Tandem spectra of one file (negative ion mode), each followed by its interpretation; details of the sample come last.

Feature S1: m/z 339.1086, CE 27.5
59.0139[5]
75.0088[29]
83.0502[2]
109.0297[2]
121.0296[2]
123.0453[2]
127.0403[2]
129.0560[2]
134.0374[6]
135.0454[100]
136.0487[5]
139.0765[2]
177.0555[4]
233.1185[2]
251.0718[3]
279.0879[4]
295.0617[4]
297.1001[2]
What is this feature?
Ion C16H19O8-, likely [M-H]- of C16H20O8; structure open.
Peak assignments: 279.0879: C14H15O6- (C2H4O2 lost); 177.0555: C10H9O3-; 135.0454: C8H7O2-; 75.0088: C2H3O3-; 59.0139: C2H3O2-

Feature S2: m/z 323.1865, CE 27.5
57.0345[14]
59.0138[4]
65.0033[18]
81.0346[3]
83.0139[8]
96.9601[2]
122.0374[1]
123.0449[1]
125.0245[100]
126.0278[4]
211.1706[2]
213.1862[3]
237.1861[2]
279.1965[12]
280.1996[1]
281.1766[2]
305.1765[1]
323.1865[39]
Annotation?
Ion formula C18H27O5-; adduct and structure open.
Peak assignments: 323.1865: C18H27O5- (precursor); 279.1965: C17H27O3- (CO2 lost); 125.0245: C6H5O3-; 83.0139: C4H3O2-; 65.0033: C4HO-; 57.0345: C3H5O-

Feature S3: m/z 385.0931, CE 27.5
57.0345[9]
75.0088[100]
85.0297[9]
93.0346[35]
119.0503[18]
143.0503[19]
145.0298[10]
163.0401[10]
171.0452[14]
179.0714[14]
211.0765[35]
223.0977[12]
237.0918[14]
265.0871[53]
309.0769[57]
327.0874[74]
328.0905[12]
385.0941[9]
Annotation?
Ion C20H17O8-, likely [M-H]- of C20H18O8; structure open.
Possible structures for C20H18O8 [M-H]- (probability): O=C(O)COC(=O)C1C(c2ccc(O)cc2)C(C(=O)O)C1c1ccc(O)cc1 (in silico): 12%; none of these: 88%
Peak assignments: 385.0941: C20H17O8- (precursor); 309.0769: C18H13O5- (C2H4O3 lost); 265.0871: C17H13O3-; 211.0765: C14H11O2-; 179.0714: C10H11O3-; 171.0452: C11H7O2-; 163.0401: C9H7O3-; 145.0298: C9H5O2-; 143.0503: C10H7O-; 119.0503: C8H7O-; 93.0346: C6H5O-; 85.0297: C4H5O2-; 75.0088: C2H3O3-; 57.0345: C3H5O-

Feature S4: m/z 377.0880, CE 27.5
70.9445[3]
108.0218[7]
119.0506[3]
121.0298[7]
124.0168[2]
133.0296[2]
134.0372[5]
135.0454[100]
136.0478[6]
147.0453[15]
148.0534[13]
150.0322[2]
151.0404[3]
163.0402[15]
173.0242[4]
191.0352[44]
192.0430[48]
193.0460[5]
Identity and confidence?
Tentative composition C18H17O9-.
Peak assignments: 192.0430: C10H8O4-•; 191.0352: C10H7O4-; 163.0402: C9H7O3-; 148.0534: C9H8O2-•; 147.0453: C9H7O2-; 135.0454: C8H7O2-; 121.0298: C7H5O2-

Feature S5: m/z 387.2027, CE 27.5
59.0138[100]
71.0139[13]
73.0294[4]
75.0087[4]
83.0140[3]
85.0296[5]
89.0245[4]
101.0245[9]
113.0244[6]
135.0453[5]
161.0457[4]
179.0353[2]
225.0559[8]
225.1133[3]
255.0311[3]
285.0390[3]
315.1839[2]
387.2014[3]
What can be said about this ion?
Ion C19H31O8-, likely [M-H]- of C19H32O8; structure open.
Peak assignments: 387.2014: C19H31O8- (precursor); 161.0457: C6H9O5-; 135.0453: C8H7O2-; 113.0244: C5H5O3-; 101.0245: C4H5O3-; 89.0245: C3H5O3-; 85.0296: C4H5O2-; 75.0087: C2H3O3-; 73.0294: C3H5O2-; 71.0139: C3H3O2-; 59.0138: C2H3O2-

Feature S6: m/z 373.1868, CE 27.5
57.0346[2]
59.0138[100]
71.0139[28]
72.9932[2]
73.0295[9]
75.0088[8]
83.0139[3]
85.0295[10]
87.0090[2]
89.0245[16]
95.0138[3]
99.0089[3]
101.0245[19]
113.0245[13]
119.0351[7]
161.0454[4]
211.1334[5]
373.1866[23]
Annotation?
2-[2-[(Z)-pent-2-enyl]-3-[3,4,5-trihydroxy-6-(hydroxymethyl)oxan-2-yl]oxycyclopentyl]acetic acid, C18H30O8, [M-H]-, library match (level 2). SMILES CCC=CCC1C(CC(=O)O)CCC1OC1OC(CO)C(O)C(O)C1O Isomers are not excluded. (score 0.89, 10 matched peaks).
Peak assignments: 373.1866: C18H29O8- (precursor); 119.0351: C4H7O4-; 113.0245: C5H5O3-; 101.0245: C4H5O3-; 95.0138: C5H3O2-; 89.0245: C3H5O3-; 85.0295: C4H5O2-; 83.0139: C4H3O2-; 73.0295: C3H5O2-; 72.9932: C2HO3-; 71.0139: C3H3O2-; 59.0138: C2H3O2-

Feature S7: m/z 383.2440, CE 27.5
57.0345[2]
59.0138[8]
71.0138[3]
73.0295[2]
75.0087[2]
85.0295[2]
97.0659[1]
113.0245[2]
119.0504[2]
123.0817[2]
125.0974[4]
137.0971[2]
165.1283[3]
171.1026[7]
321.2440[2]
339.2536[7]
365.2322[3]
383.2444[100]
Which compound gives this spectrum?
Ion formula C21H35O6-; adduct and structure open.
Peak assignments: 383.2444: C21H35O6- (precursor); 321.2440: C20H33O3- (CH2O3 lost); 171.1026: C9H15O3-; 165.1283: C11H17O-; 137.0971: C9H13O-; 125.0974: C8H13O-; 123.0817: C8H11O-; 119.0504: C8H7O-; 113.0245: C5H5O3-; 97.0659: C6H9O-; 85.0295: C4H5O2-; 75.0087: C2H3O3-; 73.0295: C3H5O2-; 71.0138: C3H3O2-; 59.0138: C2H3O2-; 57.0345: C3H5O-

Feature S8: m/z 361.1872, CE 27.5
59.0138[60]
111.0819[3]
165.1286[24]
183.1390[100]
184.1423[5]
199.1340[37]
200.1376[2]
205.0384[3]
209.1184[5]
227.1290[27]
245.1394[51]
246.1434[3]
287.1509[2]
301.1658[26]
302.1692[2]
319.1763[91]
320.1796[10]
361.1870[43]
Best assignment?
Ion formula C17H29O8-; adduct and structure open.
Peak assignments: 361.1870: C17H29O8- (precursor); 319.1763: C15H27O7- (C2H2O lost); 301.1658: C15H25O6- (C2H4O2 lost); 245.1394: C12H21O5-; 227.1290: C12H19O4-; 209.1184: C12H17O3-; 199.1340: C11H19O3-; 183.1390: C11H19O2-; 165.1286: C11H17O-; 59.0138: C2H3O2-

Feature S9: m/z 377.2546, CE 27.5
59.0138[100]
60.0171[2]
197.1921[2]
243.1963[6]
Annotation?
Ion formula C19H37O7-; adduct and structure open.
Peak assignments: 59.0138: C2H3O2-

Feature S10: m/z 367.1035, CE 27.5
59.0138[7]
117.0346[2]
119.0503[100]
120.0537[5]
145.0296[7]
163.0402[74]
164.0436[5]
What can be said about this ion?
Ion C17H19O9-, likely [M-H]- of C17H20O9; structure open. Class: Organooxygen compounds.
Peak assignments: 163.0402: C9H7O3-; 145.0296: C9H5O2-; 119.0503: C8H7O-; 59.0138: C2H3O2-

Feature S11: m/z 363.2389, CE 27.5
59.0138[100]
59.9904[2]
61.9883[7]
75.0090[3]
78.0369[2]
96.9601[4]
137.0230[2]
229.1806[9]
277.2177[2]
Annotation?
Ion formula C18H35O7-; adduct and structure open.
Peak assignments: 59.0138: C2H3O2-

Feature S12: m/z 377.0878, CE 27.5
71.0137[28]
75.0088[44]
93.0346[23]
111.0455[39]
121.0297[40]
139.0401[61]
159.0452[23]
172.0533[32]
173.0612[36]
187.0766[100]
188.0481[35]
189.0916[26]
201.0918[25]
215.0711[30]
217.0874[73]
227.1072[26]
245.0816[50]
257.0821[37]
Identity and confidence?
Ion C18H17O9-, likely [M-H]- of C18H18O9; structure open.
Peak assignments: 257.0821: C15H13O4-; 217.0874: C13H13O3-; 215.0711: C13H11O3-; 201.0918: C13H13O2-; 188.0481: C11H8O3-•; 187.0766: C12H11O2-; 173.0612: C11H9O2-; 172.0533: C11H8O2-•; 159.0452: C10H7O2-; 139.0401: C7H7O3-; 121.0297: C7H5O2-; 111.0455: C6H7O2-; 93.0346: C6H5O-; 75.0088: C2H3O3-; 71.0137: C3H3O2-

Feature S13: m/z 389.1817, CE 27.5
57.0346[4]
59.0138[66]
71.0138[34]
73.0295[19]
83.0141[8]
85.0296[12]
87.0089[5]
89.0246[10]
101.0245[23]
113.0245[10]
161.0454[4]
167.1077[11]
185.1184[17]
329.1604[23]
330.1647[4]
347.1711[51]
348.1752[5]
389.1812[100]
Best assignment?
Ion formula C18H29O9-; adduct and structure open.
Peak assignments: 389.1812: C18H29O9- (precursor); 185.1184: C10H17O3-; 167.1077: C10H15O2-; 161.0454: C6H9O5-; 113.0245: C5H5O3-; 101.0245: C4H5O3-; 89.0246: C3H5O3-; 87.0089: C3H3O3-; 85.0296: C4H5O2-; 83.0141: C4H3O2-; 73.0295: C3H5O2-; 71.0138: C3H3O2-; 59.0138: C2H3O2-; 57.0346: C3H5O-

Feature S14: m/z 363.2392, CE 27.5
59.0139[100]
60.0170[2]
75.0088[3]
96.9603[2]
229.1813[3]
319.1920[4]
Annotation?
Ion formula C18H35O7-; adduct and structure open.
Peak assignments: 59.0139: C2H3O2-

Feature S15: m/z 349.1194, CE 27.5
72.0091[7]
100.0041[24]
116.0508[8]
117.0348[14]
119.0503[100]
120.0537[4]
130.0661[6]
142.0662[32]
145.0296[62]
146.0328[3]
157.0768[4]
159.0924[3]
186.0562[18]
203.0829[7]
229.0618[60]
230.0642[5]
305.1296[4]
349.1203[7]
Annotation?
Ion formula C20H17N2O4-; adduct and structure open.
Peak assignments: 349.1203: C20H17N2O4- (precursor); 305.1296: C19H17N2O2- (CO2 lost); 229.0618: C12H9N2O3-; 203.0829: C11H11N2O2-; 186.0562: C11H8NO2-; 145.0296: C9H5O2-; 142.0662: C10H8N-; 130.0661: C9H8N-; 119.0503: C8H7O-; 117.0348: C8H5O-; 116.0508: C8H6N-; 100.0041: C3H2NO3-; 72.0091: C2H2NO2-

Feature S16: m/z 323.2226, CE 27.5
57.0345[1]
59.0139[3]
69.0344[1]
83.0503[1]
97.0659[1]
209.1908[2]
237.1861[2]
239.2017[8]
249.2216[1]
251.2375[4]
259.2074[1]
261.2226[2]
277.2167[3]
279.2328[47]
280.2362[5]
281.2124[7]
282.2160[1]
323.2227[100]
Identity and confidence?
Ion formula C19H31O4-; adduct and structure open.
Peak assignments: 323.2227: C19H31O4- (precursor); 281.2124: C17H29O3- (C2H2O lost); 279.2328: C18H31O2- (CO2 lost); 261.2226: C18H29O- (CH2O3 lost); 239.2017: C15H27O2- (C4H4O2 lost); 237.1861: C15H25O2- (C4H6O2 lost); 209.1908: C14H25O-; 59.0139: C2H3O2-

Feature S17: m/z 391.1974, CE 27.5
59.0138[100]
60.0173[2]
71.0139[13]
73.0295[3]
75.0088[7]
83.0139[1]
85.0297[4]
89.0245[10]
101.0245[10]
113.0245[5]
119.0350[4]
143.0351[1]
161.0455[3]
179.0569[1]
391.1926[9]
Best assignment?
Ion formula C18H31O9-; adduct and structure open.
Peak assignments: 113.0245: C5H5O3-; 101.0245: C4H5O3-; 89.0245: C3H5O3-; 85.0297: C4H5O2-; 75.0088: C2H3O3-; 71.0139: C3H3O2-; 59.0138: C2H3O2-

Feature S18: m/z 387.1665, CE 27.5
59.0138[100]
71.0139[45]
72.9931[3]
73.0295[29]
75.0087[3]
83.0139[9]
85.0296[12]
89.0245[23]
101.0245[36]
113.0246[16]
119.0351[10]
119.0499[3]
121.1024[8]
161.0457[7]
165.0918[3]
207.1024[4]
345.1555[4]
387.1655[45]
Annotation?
Ion C18H27O9-, likely [M-H]- of C18H28O9; structure open.
Possible structures for C18H28O9 [M-H]- (probability): CC(=O)OCC1OC(OCC=C(C)CCC=C(C)C(=O)O)C(O)C(O)C1O (in silico): 19%; CC(=O)OCC1OC(OCC(C)=CCCC(C)=CC(=O)O)C(O)C(O)C1O (in silico): 4%; none of these: 77%
Peak assignments: 387.1655: C18H27O9- (precursor); 345.1555: C16H25O8- (C2H2O lost); 207.1024: C12H15O3-; 161.0457: C6H9O5-; 121.1024: C9H13-; 119.0351: C4H7O4-; 113.0246: C5H5O3-; 101.0245: C4H5O3-; 89.0245: C3H5O3-; 85.0296: C4H5O2-; 83.0139: C4H3O2-; 73.0295: C3H5O2-; 71.0139: C3H3O2-; 59.0138: C2H3O2-

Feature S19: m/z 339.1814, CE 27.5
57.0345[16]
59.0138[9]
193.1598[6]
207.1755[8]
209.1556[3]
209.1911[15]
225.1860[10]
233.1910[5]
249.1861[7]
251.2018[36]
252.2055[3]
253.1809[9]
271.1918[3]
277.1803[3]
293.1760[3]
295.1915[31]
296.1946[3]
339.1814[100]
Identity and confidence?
Ion formula C18H27O6-; adduct and structure open.
Peak assignments: 339.1814: C18H27O6- (precursor); 295.1915: C17H27O4- (CO2 lost); 293.1760: C17H25O4- (CH2O2 lost); 253.1809: C15H25O3- (C3H2O3 lost); 251.2018: C16H27O2- (C2O4 lost); 249.1861: C16H25O2- (C2H2O4 lost); 233.1910: C16H25O-; 225.1860: C14H25O2-; 209.1911: C14H25O-; 209.1556: C13H21O2-; 207.1755: C14H23O-; 193.1598: C13H21O-; 59.0138: C2H3O2-; 57.0345: C3H5O-

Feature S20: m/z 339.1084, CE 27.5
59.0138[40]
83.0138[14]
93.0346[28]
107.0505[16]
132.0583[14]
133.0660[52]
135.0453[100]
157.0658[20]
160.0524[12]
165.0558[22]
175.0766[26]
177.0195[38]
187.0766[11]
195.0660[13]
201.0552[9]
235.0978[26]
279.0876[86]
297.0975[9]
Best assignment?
Tentative composition C16H19O8-.
Peak assignments: 279.0876: C14H15O6- (C2H4O2 lost); 235.0978: C13H15O4-; 195.0660: C10H11O4-; 187.0766: C12H11O2-; 177.0195: C9H5O4-; 175.0766: C11H11O2-; 165.0558: C9H9O3-; 157.0658: C11H9O-; 135.0453: C8H7O2-; 133.0660: C9H9O-; 132.0583: C9H8O-•; 107.0505: C7H7O-; 93.0346: C6H5O-; 83.0138: C4H3O2-; 59.0138: C2H3O2-

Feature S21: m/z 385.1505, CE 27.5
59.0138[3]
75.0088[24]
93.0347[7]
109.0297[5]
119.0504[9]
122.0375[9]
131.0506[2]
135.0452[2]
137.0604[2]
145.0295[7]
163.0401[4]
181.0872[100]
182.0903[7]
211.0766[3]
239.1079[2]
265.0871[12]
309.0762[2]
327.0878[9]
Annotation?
Ion C18H25O9-, likely [M-H]- of C18H26O9; structure open.
Peak assignments: 265.0871: C17H13O3-; 181.0872: C10H13O3-; 145.0295: C9H5O2-; 119.0504: C8H7O-; 109.0297: C6H5O2-; 93.0347: C6H5O-; 75.0088: C2H3O3-

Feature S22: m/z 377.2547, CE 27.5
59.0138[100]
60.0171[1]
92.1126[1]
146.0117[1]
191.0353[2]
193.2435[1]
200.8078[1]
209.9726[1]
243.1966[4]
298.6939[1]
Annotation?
Ion formula C19H37O7-; adduct and structure open.
Peak assignments: 59.0138: C2H3O2-

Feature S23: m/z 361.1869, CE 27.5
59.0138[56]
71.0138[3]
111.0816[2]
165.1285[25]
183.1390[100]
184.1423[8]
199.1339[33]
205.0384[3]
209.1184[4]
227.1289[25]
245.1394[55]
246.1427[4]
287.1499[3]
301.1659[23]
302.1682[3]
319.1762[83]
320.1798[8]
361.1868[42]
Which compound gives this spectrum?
Ion formula C17H29O8-; adduct and structure open.
Peak assignments: 361.1868: C17H29O8- (precursor); 301.1659: C15H25O6- (C2H4O2 lost); 245.1394: C12H21O5-; 227.1289: C12H19O4-; 199.1339: C11H19O3-; 183.1390: C11H19O2-; 165.1285: C11H17O-; 59.0138: C2H3O2-

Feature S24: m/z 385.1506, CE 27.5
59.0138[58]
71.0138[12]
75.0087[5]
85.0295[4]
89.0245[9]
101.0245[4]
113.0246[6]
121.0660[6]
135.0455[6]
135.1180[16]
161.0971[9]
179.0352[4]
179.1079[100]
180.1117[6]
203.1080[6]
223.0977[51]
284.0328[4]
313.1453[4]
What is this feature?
Ion C18H25O9-, likely [M-H]- of C18H26O9; structure open.
Peak assignments: 223.0977: C12H15O4-; 203.1080: C13H15O2-; 179.1079: C11H15O2-; 179.0352: C9H7O4-; 161.0971: C11H13O-; 135.1180: C10H15-; 135.0455: C8H7O2-; 121.0660: C8H9O-; 113.0246: C5H5O3-; 89.0245: C3H5O3-; 85.0295: C4H5O2-; 75.0087: C2H3O3-; 71.0138: C3H3O2-; 59.0138: C2H3O2-

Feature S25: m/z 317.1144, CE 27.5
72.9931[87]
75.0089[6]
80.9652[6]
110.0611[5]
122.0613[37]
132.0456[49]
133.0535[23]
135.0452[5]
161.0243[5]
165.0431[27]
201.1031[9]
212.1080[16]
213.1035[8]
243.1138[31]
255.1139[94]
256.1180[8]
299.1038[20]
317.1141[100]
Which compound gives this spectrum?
Ion formula C16H17N2O5-; adduct and structure open.
Peak assignments: 317.1141: C16H17N2O5- (precursor); 299.1038: C16H15N2O4- (H2O lost); 255.1139: C15H15N2O2- (CH2O3 lost); 243.1138: C14H15N2O2- (C2H2O3 lost); 213.1035: C13H13N2O-; 212.1080: C14H14NO-; 201.1031: C12H13N2O-; 165.0431: C8H7NO3-•; 161.0243: C9H5O3-; 135.0452: C8H7O2-; 133.0535: C8H7NO-•; 132.0456: C8H6NO-; 122.0613: C7H8NO-; 110.0611: C6H8NO-; 75.0089: C2H3O3-; 72.9931: C2HO3-

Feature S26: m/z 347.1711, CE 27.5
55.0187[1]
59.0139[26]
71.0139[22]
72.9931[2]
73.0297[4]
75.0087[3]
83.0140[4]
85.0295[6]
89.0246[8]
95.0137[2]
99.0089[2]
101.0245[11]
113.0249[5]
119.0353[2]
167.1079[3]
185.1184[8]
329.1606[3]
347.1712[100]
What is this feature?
Ion C16H27O8-, likely [M-H]- of C16H28O8; structure open.
Peak assignments: 347.1712: C16H27O8- (precursor); 185.1184: C10H17O3-; 167.1079: C10H15O2-; 119.0353: C4H7O4-; 113.0249: C5H5O3-; 101.0245: C4H5O3-; 99.0089: C4H3O3-; 95.0137: C5H3O2-; 89.0246: C3H5O3-; 85.0295: C4H5O2-; 83.0140: C4H3O2-; 75.0087: C2H3O3-; 73.0297: C3H5O2-; 72.9931: C2HO3-; 71.0139: C3H3O2-; 59.0139: C2H3O2-; 55.0187: C3H3O-

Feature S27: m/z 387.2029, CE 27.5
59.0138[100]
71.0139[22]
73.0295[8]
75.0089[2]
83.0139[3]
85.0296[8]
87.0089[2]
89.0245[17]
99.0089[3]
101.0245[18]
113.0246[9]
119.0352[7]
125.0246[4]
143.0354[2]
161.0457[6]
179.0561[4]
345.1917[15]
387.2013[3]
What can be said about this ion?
Ion C19H31O8-, likely [M-H]- of C19H32O8; structure open.
Peak assignments: 387.2013: C19H31O8- (precursor); 161.0457: C6H9O5-; 119.0352: C4H7O4-; 113.0246: C5H5O3-; 101.0245: C4H5O3-; 89.0245: C3H5O3-; 85.0296: C4H5O2-; 73.0295: C3H5O2-; 71.0139: C3H3O2-; 59.0138: C2H3O2-

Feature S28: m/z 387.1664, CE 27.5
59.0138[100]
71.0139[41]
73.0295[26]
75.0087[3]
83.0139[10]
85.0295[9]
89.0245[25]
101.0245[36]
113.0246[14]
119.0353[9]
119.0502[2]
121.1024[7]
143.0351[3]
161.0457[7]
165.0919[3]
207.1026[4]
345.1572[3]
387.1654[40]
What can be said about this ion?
Ion C18H27O9-, likely [M-H]- of C18H28O9; structure open.
Possible structures for C18H28O9 [M-H]- (probability): CC(=O)OCC1OC(OCC=C(C)CCC=C(C)C(=O)O)C(O)C(O)C1O (in silico): 19%; CC(=O)OCC1OC(OCC(C)=CCCC(C)=CC(=O)O)C(O)C(O)C1O (in silico): 4%; none of these: 77%
Peak assignments: 387.1654: C18H27O9- (precursor); 161.0457: C6H9O5-; 121.1024: C9H13-; 119.0353: C4H7O4-; 113.0246: C5H5O3-; 101.0245: C4H5O3-; 89.0245: C3H5O3-; 85.0295: C4H5O2-; 83.0139: C4H3O2-; 73.0295: C3H5O2-; 71.0139: C3H3O2-; 59.0138: C2H3O2-

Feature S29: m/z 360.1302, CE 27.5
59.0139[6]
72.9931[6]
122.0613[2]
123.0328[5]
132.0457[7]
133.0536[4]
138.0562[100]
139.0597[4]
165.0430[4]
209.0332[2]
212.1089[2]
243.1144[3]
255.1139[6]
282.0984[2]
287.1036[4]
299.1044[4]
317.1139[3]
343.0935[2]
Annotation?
Ion formula C15H22NO9-; adduct and structure open.
Possible structures for C13H19NO7 [M+CH3COO]- (probability): CCc1c(O)c(=O)ccn1C1OC(CO)C(O)C(O)C1O (in silico): 10%; CCC1=C(C)C(=O)N(C2OC(CO)C(O)C(O)C2O)C1=O: 4%; none of these: 86%
Peak assignments: 138.0562: C7H8NO2-; 132.0457: C8H6NO-; 72.9931: C2HO3-; 59.0139: C2H3O2-

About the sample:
Organism listed for the study: Nephrolepis auriculata
Instrument: Q Exactive
Project: Reference metabolome of Nephrolepis auriculata, several tissues, redundant spectra removed
